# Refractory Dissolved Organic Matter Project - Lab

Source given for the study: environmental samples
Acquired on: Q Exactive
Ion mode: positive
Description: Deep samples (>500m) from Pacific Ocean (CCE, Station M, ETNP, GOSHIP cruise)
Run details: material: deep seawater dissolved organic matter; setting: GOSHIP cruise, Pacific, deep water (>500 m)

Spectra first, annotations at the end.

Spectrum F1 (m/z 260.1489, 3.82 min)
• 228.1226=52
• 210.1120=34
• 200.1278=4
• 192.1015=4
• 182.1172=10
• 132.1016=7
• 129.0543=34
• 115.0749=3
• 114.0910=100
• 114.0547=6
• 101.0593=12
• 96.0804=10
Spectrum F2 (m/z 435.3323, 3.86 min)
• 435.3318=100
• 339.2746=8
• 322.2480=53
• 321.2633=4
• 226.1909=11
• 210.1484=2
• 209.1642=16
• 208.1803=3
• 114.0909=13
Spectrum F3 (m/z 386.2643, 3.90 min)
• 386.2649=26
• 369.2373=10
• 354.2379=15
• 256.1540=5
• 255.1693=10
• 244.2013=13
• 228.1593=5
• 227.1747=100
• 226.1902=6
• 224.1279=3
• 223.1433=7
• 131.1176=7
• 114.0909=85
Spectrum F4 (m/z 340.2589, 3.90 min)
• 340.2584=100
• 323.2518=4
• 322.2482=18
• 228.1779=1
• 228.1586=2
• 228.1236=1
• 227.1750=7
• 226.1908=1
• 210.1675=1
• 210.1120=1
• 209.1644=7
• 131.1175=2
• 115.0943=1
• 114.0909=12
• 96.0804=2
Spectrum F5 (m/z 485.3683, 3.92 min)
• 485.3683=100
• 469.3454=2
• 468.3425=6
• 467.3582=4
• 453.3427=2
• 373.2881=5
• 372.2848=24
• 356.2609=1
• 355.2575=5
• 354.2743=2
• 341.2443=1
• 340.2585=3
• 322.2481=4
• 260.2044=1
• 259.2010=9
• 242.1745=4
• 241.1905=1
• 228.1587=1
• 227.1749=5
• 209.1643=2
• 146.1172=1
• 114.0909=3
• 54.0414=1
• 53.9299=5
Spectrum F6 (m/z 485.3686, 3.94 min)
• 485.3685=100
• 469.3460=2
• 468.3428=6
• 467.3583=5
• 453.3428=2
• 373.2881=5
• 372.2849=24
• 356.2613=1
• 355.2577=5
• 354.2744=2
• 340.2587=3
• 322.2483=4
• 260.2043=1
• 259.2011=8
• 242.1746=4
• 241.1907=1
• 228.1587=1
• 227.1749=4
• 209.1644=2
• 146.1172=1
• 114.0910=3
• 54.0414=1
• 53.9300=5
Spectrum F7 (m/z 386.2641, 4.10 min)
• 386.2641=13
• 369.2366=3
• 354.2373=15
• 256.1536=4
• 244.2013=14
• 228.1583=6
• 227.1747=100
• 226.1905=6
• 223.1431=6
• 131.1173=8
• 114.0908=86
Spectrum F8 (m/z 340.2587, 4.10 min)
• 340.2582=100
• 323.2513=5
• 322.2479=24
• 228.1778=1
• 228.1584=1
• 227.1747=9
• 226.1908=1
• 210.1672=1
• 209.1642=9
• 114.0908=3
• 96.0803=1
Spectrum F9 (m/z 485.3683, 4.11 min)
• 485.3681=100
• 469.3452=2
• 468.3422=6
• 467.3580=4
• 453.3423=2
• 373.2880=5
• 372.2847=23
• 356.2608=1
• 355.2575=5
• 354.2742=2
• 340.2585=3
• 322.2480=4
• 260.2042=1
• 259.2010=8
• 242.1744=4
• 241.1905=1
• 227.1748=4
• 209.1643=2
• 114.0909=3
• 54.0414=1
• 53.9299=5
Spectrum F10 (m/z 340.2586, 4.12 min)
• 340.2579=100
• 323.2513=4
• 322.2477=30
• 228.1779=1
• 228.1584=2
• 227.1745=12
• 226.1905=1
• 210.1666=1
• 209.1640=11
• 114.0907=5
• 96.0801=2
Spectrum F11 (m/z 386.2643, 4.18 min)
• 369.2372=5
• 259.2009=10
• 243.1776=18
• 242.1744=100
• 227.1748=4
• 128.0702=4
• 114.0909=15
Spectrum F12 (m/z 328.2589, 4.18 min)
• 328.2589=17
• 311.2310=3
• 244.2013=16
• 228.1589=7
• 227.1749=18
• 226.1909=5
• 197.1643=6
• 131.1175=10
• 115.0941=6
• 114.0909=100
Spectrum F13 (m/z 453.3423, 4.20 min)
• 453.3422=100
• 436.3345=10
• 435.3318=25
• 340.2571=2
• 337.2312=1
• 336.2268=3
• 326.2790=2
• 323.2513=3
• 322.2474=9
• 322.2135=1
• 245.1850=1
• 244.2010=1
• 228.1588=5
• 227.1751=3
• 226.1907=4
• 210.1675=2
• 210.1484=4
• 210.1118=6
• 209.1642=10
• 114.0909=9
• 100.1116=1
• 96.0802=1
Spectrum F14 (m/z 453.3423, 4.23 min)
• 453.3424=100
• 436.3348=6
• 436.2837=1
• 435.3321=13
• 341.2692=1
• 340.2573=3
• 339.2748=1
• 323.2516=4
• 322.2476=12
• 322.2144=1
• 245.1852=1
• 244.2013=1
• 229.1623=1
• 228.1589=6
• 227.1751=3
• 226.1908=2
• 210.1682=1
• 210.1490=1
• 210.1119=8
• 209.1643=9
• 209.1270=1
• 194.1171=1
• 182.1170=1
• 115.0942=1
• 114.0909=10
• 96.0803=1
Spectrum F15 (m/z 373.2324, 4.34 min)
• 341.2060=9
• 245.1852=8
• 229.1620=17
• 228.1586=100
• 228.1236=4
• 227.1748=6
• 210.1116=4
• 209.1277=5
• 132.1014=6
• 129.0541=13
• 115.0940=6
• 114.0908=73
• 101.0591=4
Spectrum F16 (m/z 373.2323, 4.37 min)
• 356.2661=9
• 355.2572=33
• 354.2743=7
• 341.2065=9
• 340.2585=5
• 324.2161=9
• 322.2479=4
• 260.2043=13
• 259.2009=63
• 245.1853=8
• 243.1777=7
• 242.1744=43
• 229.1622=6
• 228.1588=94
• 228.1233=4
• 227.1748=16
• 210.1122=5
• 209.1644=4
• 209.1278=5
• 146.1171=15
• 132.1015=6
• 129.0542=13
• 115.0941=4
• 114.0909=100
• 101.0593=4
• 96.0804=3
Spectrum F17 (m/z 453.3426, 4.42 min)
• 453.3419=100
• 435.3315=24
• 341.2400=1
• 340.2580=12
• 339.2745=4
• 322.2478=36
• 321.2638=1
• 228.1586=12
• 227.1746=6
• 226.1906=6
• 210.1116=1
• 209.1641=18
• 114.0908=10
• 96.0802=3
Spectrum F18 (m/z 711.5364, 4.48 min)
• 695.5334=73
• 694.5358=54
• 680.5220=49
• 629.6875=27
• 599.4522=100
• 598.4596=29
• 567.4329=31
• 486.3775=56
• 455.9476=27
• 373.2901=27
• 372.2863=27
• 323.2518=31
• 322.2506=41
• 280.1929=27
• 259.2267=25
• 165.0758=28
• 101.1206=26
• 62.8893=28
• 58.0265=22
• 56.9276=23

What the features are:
F1 (260.1489): Ion C12H22NO5+, likely [M+H]+ of C12H21NO5; structure open.
Fragment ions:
- m/z 96.0804 C6H10N+
- m/z 101.0593 C5H9O2+
- m/z 114.0547 C5H8NO2+
- m/z 114.0910 C6H12NO+
- m/z 129.0543 C6H9O3+
- m/z 132.1016 C6H14NO2+
- m/z 182.1172 C10H16NO2+
- m/z 210.1120 C11H16NO3+
- m/z 228.1226 C11H18NO4+
Possible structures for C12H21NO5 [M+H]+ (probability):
- 6-(5-carboxypentylamino)-6-oxohexanoic acid, O=C(O)CCCCCNC(=O)CCCCC(=O)O (0.30)
- COC(=O)CCCC(=O)NCCCCCC(=O)O (in silico) (0.06)
- something else (0.64)
F2 (435.3323): Best ion formula, uncertain: C24H43N4O3+.
Fragment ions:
- m/z 114.0909 C6H12NO+
- m/z 208.1803 C12H22N3+
- m/z 209.1642 C12H21N2O+
- m/z 210.1484 C12H20NO2+
- m/z 226.1909 C12H24N3O+
- m/z 321.2633 C18H33N4O+
- m/z 322.2480 C18H32N3O2+
- m/z 339.2746 C18H35N4O2+
- m/z 435.3318 precursor
F3 (386.2643): Ion C19H36N3O5+, likely [M+H]+ of C19H35N3O5; structure open.
Fragment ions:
- m/z 114.0909 C6H12NO+
- m/z 131.1176 C6H15N2O+
- m/z 223.1433 C12H19N2O2+
- m/z 226.1902 C12H24N3O+
- m/z 227.1747 C12H23N2O2+
- m/z 228.1593 C12H22NO3+
- m/z 244.2013 C12H26N3O2+
- m/z 255.1693 C13H23N2O3+
- m/z 256.1540 C13H22NO4+
- m/z 354.2379 C18H32N3O4+
- m/z 369.2373 C19H33N2O5+
- m/z 386.2649 precursor
F4 (340.2589): Composition C18H34N3O3+; not identified further.
Fragment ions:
- m/z 96.0804 C6H10N+
- m/z 114.0909 C6H12NO+
- m/z 131.1175 C6H15N2O+
- m/z 209.1644 C12H21N2O+
- m/z 210.1120 C11H16NO3+
- m/z 226.1908 C12H24N3O+
- m/z 227.1750 C12H23N2O2+
- m/z 228.1586 C12H22NO3+
- m/z 322.2482 C18H32N3O2+
- m/z 340.2584 precursor
F5 (485.3683): Ion C25H49N4O5+, likely [M+H]+ of C25H48N4O5; structure open.
Fragment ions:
- m/z 114.0909 C6H12NO+
- m/z 209.1643 C12H21N2O+
- m/z 227.1749 C12H23N2O2+
- m/z 228.1587 C12H22NO3+
- m/z 241.1905 C13H25N2O2+
- m/z 242.1745 C13H24NO3+
- m/z 259.2010 C13H27N2O3+
- m/z 322.2481 C18H32N3O2+
- m/z 340.2585 C18H34N3O3+
- m/z 354.2743 C19H36N3O3+
- m/z 355.2575 C19H35N2O4+
- m/z 372.2848 C19H38N3O4+
- m/z 453.3427 C24H45N4O4+
- m/z 467.3582 C25H47N4O4+
- m/z 468.3425 C25H46N3O5+
- m/z 485.3683 precursor
Possible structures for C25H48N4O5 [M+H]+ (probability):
- COC(=O)CCCCCNC(=O)CCCCCNC(=O)CCCCCNC(=O)CCCCCN (in silico) (0.21)
- something else (0.79)
F6 (485.3686): Ion C25H49N4O5+, likely [M+H]+ of C25H48N4O5; structure open.
Fragment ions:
- m/z 114.0910 C6H12NO+
- m/z 209.1644 C12H21N2O+
- m/z 227.1749 C12H23N2O2+
- m/z 241.1907 C13H25N2O2+
- m/z 242.1746 C13H24NO3+
- m/z 259.2011 C13H27N2O3+
- m/z 322.2483 C18H32N3O2+
- m/z 340.2587 C18H34N3O3+
- m/z 354.2744 C19H36N3O3+
- m/z 355.2577 C19H35N2O4+
- m/z 372.2849 C19H38N3O4+
- m/z 453.3428 C24H45N4O4+
- m/z 467.3583 C25H47N4O4+
- m/z 468.3428 C25H46N3O5+
- m/z 485.3685 precursor
Possible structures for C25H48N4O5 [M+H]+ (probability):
- COC(=O)CCCCCNC(=O)CCCCCNC(=O)CCCCCNC(=O)CCCCCN (in silico) (0.21)
- something else (0.79)
F7 (386.2641): Ion C19H36N3O5+, likely [M+H]+ of C19H35N3O5; structure open.
Fragment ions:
- m/z 114.0908 C6H12NO+
- m/z 131.1173 C6H15N2O+
- m/z 223.1431 C12H19N2O2+
- m/z 226.1905 C12H24N3O+
- m/z 227.1747 C12H23N2O2+
- m/z 228.1583 C12H22NO3+
- m/z 244.2013 C12H26N3O2+
- m/z 354.2373 C18H32N3O4+
- m/z 386.2641 precursor
F8 (340.2587): Composition C18H34N3O3+; not identified further.
Fragment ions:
- m/z 96.0803 C6H10N+
- m/z 114.0908 C6H12NO+
- m/z 209.1642 C12H21N2O+
- m/z 227.1747 C12H23N2O2+
- m/z 228.1584 C12H22NO3+
- m/z 322.2479 C18H32N3O2+
- m/z 340.2582 precursor
F9 (485.3683): Ion C25H49N4O5+, likely [M+H]+ of C25H48N4O5; structure open.
Fragment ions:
- m/z 114.0909 C6H12NO+
- m/z 209.1643 C12H21N2O+
- m/z 227.1748 C12H23N2O2+
- m/z 241.1905 C13H25N2O2+
- m/z 242.1744 C13H24NO3+
- m/z 259.2010 C13H27N2O3+
- m/z 322.2480 C18H32N3O2+
- m/z 340.2585 C18H34N3O3+
- m/z 354.2742 C19H36N3O3+
- m/z 355.2575 C19H35N2O4+
- m/z 372.2847 C19H38N3O4+
- m/z 453.3423 C24H45N4O4+
- m/z 467.3580 C25H47N4O4+
- m/z 468.3422 C25H46N3O5+
- m/z 485.3681 precursor
Possible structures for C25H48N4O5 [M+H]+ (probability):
- COC(=O)CCCCCNC(=O)CCCCCNC(=O)CCCCCNC(=O)CCCCCN (in silico) (0.21)
- something else (0.79)
F10 (340.2586): Composition C18H34N3O3+; not identified further.
Fragment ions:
- m/z 96.0801 C6H10N+
- m/z 114.0907 C6H12NO+
- m/z 209.1640 C12H21N2O+
- m/z 226.1905 C12H24N3O+
- m/z 227.1745 C12H23N2O2+
- m/z 228.1584 C12H22NO3+
- m/z 322.2477 C18H32N3O2+
- m/z 340.2579 precursor
F11 (386.2643): Ion C19H36N3O5+, likely [M+H]+ of C19H35N3O5; structure open.
Fragment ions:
- m/z 114.0909 C6H12NO+
- m/z 128.0702 C6H10NO2+
- m/z 242.1744 C13H24NO3+
- m/z 259.2009 C13H27N2O3+
- m/z 369.2372 C19H33N2O5+
Possible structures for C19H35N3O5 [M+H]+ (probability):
- COC(=O)CCCCCNC(=O)CCCCCNC(=O)CCCCC(N)=O (in silico) (0.11)
- something else (0.89)
F12 (328.2589): Ion C17H34N3O3+, likely [M+H]+ of C17H33N3O3; structure open. Class: Fatty Acyls.
Fragment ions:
- m/z 114.0909 C6H12NO+
- m/z 131.1175 C6H15N2O+
- m/z 197.1643 C11H21N2O+
- m/z 226.1909 C12H24N3O+
- m/z 227.1749 C12H23N2O2+
- m/z 228.1589 C12H22NO3+
- m/z 244.2013 C12H26N3O2+
- m/z 328.2589 precursor
Possible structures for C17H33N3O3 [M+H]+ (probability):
- CCCCC(=O)NCCCCCC(=O)NCCCCCC(N)=O (in silico) (0.15)
- something else (0.85)
F13 (453.3423): Composition C24H45N4O4+; not identified further.
Fragment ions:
- m/z 100.1116 C6H14N+
- m/z 114.0909 C6H12NO+
- m/z 209.1642 C12H21N2O+
- m/z 210.1118 C11H16NO3+
- m/z 210.1484 C12H20NO2+
- m/z 226.1907 C12H24N3O+
- m/z 227.1751 C12H23N2O2+
- m/z 228.1588 C12H22NO3+
- m/z 244.2010 C12H26N3O2+
- m/z 322.2474 C18H32N3O2+
- m/z 326.2790 C18H36N3O2+
- m/z 336.2268 C18H30N3O3+
- m/z 340.2571 C18H34N3O3+
- m/z 435.3318 C24H43N4O3+
- m/z 453.3422 precursor
F14 (453.3423): Composition C24H45N4O4+; not identified further.
Fragment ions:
- m/z 96.0803 C6H10N+
- m/z 114.0909 C6H12NO+
- m/z 182.1170 C10H16NO2+
- m/z 194.1171 C11H16NO2+
- m/z 209.1270 C11H17N2O2+
- m/z 209.1643 C12H21N2O+
- m/z 210.1119 C11H16NO3+
- m/z 226.1908 C12H24N3O+
- m/z 227.1751 C12H23N2O2+
- m/z 228.1589 C12H22NO3+
- m/z 244.2013 C12H26N3O2+
- m/z 245.1852 C12H25N2O3+
- m/z 322.2476 C18H32N3O2+
- m/z 339.2748 C18H35N4O2+
- m/z 340.2573 C18H34N3O3+
- m/z 341.2692 C21H33N4+
- m/z 435.3321 C24H43N4O3+
- m/z 453.3424 precursor
F15 (373.2324): Ion C18H33N2O6+, likely [M+H]+ of C18H32N2O6; structure open.
Fragment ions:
- m/z 114.0908 C6H12NO+
- m/z 129.0541 C6H9O3+
- m/z 132.1014 C6H14NO2+
- m/z 209.1277 C11H17N2O2+
- m/z 227.1748 C12H23N2O2+
- m/z 228.1586 C12H22NO3+
- m/z 245.1852 C12H25N2O3+
- m/z 341.2060 C17H29N2O5+
Possible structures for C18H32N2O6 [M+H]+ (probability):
- O=C(O)CCCCCNC(=O)CCCCCNC(=O)CCCCC(=O)O (in silico) (0.16)
- O=C(O)CCCCCNC(=O)CCCCC(=O)NCCCCCC(=O)O (0.05)
- something else (0.79)
F16 (373.2323): Ion C18H33N2O6+, likely [M+H]+ of C18H32N2O6; structure open.
Fragment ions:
- m/z 114.0909 C6H12NO+
- m/z 129.0542 C6H9O3+
- m/z 132.1015 C6H14NO2+
- m/z 146.1171 C7H16NO2+
- m/z 209.1278 C11H17N2O2+
- m/z 209.1644 C12H21N2O+
- m/z 210.1122 C11H16NO3+
- m/z 227.1748 C12H23N2O2+
- m/z 228.1588 C12H22NO3+
- m/z 242.1744 C13H24NO3+
- m/z 245.1853 C12H25N2O3+
- m/z 259.2009 C13H27N2O3+
- m/z 341.2065 C17H29N2O5+
F17 (453.3426): Composition C24H45N4O4+; not identified further.
Fragment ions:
- m/z 96.0802 C6H10N+
- m/z 114.0908 C6H12NO+
- m/z 209.1641 C12H21N2O+
- m/z 226.1906 C12H24N3O+
- m/z 227.1746 C12H23N2O2+
- m/z 228.1586 C12H22NO3+
- m/z 322.2478 C18H32N3O2+
- m/z 339.2745 C18H35N4O2+
- m/z 340.2580 C18H34N3O3+
- m/z 435.3315 C24H43N4O3+
- m/z 453.3419 precursor
F18 (711.5364): Not annotated.
